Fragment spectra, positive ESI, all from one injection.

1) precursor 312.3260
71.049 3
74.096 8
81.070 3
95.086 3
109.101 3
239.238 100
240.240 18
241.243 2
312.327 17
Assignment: Ion formula C20H42NO+; adduct and structure open. (p = 0.99). It comes off at 915 s.
Chance of each structure for C20H42NO [M]+: ethyl-dimethyl-(5-oxohexadecyl)azanium, CCCCCCCCCCCC(=O)CCCC[N+](C)(C)CC, p=17%; not listed, p=83%
Peak assignments: 312.327 C20H42NO+ precursor; 239.238 C16H31O+; 74.096 C4H12N+

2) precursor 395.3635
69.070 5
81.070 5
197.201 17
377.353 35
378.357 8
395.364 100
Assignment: Ion formula C24H47N2O2+; adduct and structure open. (p = 0.99). It comes off at 916 s.
Peak assignments: 395.364 C24H47N2O2+ precursor; 377.353 C24H45N2O+; 197.201 C12H25N2+; 81.070 C6H9+; 69.070 C5H9+

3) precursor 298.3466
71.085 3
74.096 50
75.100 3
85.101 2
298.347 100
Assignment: Ion formula C20H44N+; adduct and structure open. (p = 1.00). It comes off at 989 s.
Peak assignments: 298.347 C20H44N+ precursor; 85.101 C6H13+; 74.096 C4H12N+; 71.085 C5H11+

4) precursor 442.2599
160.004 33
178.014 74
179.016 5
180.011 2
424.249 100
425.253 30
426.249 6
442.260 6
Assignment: Likely formula C21H41NO5S ([M+Na]+, ion C21H41NNaO5S+). Class: Fatty Acyls. (p = 0.97). It comes off at 1007 s.
Peak assignments: 442.260 C21H41NNaO5S+ precursor; 424.249 C21H39NNaO4S+

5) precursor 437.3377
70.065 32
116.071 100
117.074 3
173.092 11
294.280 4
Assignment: Ion formula C25H45N2O4+; adduct and structure open. Class: Carboxylic acids and derivatives. (p = 0.97). It comes off at 1076 s.
Peak assignments: 173.092 C7H13N2O3+; 116.071 C5H10NO2+; 70.065 C4H8N+

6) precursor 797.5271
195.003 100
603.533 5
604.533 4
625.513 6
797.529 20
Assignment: Likely formula C42H79O10P ([M+Na]+, ion C42H79NaO10P+). Class: Glycerophospholipids. (p = 0.93). It comes off at 1144 s.
Peak assignments: 797.529 C42H79NaO10P+ precursor; 195.003 C3H9NaO6P+

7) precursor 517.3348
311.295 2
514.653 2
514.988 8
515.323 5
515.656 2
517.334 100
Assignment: Unknown. It comes off at 1279 s.

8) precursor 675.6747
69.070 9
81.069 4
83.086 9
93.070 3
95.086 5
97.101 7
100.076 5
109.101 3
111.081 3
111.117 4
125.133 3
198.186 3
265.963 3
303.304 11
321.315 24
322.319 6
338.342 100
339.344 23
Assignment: Ion formula C44H87N2O2+; adduct and structure open. Class: Fatty Acyls. (p = 0.99). It comes off at 1304 s.
Peak assignments: 338.342 C22H44NO+; 321.315 C22H41O+; 303.304 C22H39+; 100.076 C5H10NO+; 97.101 C7H13+; 95.086 C7H11+; 83.086 C6H11+; 81.069 C6H9+; 69.070 C5H9+

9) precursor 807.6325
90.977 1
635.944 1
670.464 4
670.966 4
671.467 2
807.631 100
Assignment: Unassigned. It comes off at 1557 s.

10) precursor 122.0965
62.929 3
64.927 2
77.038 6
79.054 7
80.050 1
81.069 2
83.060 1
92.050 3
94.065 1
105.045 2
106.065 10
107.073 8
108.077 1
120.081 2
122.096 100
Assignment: Likely formula C8H11N ([M+H]+, ion C8H12N+). Class: Pyridines and derivatives. (p = 0.91). It comes off at 1644 s.
Chance of each structure for C8H11N [M+H]+: 2,4,6-Trimethylpyridine, Cc1cc(C)nc(C)c1, p=17%; 2,3,6-trimethylpyridine, Cc1ccc(C)c(C)n1, p=3%; not listed, p=80%
Peak assignments: 122.096 C8H12N+ precursor; 107.073 C7H9N+•; 106.065 C7H8N+; 94.065 C6H8N+; 92.050 C6H6N+; 81.069 C6H9+; 80.050 C5H6N+; 79.054 C6H7+; 77.038 C6H5+

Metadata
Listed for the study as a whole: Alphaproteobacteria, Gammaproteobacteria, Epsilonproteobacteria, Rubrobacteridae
Acquired on: maXis
Extract: acetone extract of biomass
Material: bacterial cells
Method: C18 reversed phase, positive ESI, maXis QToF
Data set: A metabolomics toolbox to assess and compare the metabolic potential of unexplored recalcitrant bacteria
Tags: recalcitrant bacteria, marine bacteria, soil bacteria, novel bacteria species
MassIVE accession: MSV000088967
